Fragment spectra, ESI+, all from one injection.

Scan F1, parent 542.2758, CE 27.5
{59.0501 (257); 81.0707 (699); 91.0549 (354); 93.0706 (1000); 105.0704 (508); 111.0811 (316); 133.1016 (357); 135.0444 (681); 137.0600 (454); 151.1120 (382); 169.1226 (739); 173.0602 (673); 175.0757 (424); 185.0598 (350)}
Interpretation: C30H40NO8+; most likely C30H36O8 as [M+NH4]+. No structure assigned.

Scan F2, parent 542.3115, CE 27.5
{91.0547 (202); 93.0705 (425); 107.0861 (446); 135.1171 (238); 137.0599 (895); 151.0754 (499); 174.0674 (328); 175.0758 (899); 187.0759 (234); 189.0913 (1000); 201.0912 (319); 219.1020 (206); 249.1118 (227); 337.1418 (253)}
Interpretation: C31H44NO7+; most likely C31H40O7 as [M+NH4]+. No structure assigned. Class: Furanoid lignans.

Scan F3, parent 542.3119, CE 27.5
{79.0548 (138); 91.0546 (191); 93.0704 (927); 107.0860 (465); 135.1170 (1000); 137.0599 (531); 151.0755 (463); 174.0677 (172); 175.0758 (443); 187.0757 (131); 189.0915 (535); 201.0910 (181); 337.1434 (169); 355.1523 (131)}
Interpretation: C31H44NO7+; most likely C31H40O7 as [M+NH4]+. No structure assigned. Class: Furanoid lignans.

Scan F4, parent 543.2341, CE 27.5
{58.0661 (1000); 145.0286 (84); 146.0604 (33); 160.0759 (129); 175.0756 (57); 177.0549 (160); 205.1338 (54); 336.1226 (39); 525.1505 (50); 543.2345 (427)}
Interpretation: Composition C28H35N2O9+; not identified further. Class: Organooxygen compounds.

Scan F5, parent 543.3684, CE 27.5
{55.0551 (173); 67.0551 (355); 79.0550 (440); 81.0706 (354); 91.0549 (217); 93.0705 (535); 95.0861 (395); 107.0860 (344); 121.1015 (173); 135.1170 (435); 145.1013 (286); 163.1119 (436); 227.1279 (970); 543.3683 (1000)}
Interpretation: Composition C33H51O6+; not identified further.

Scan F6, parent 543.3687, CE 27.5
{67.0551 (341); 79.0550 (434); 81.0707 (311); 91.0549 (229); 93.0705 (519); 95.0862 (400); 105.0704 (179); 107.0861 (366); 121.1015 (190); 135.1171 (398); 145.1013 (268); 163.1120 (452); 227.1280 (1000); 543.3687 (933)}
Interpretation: Composition C33H51O6+; not identified further.

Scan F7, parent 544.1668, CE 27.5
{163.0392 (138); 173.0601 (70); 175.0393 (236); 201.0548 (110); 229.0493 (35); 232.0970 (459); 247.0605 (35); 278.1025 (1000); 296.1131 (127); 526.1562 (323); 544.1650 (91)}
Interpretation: Tentative composition C23H30NO14+.

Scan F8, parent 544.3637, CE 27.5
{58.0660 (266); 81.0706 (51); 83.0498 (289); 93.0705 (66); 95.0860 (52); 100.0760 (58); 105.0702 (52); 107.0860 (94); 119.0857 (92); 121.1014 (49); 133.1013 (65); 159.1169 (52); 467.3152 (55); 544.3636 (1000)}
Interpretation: Composition C32H50NO6+; not identified further.

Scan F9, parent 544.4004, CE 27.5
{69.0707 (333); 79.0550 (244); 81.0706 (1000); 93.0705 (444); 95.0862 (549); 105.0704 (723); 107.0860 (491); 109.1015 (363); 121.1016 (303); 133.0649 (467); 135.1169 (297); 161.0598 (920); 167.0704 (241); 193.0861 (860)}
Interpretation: Composition C33H54NO5+; not identified further.

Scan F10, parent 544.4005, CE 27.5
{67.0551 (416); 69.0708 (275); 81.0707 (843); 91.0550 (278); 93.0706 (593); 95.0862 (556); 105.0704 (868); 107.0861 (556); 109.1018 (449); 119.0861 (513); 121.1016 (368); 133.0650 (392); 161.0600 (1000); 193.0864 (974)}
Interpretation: Composition C33H54NO5+; not identified further.

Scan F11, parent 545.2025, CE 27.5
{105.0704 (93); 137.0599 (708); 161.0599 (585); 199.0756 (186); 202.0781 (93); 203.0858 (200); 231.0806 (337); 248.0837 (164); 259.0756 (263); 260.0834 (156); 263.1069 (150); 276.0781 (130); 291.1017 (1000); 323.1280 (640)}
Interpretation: Composition C28H33O11+; not identified further.

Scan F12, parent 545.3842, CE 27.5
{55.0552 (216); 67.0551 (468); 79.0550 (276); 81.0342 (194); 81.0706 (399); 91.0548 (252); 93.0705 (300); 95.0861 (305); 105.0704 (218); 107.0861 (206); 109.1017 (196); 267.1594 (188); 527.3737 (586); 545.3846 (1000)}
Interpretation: Composition C33H53O6+; not identified further.

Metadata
Study organism: Zanthoxylum armatum
MS platform: Q Exactive
Title: Reference metabolome of Zanthoxylum armatum, several tissues, redundant spectra removed
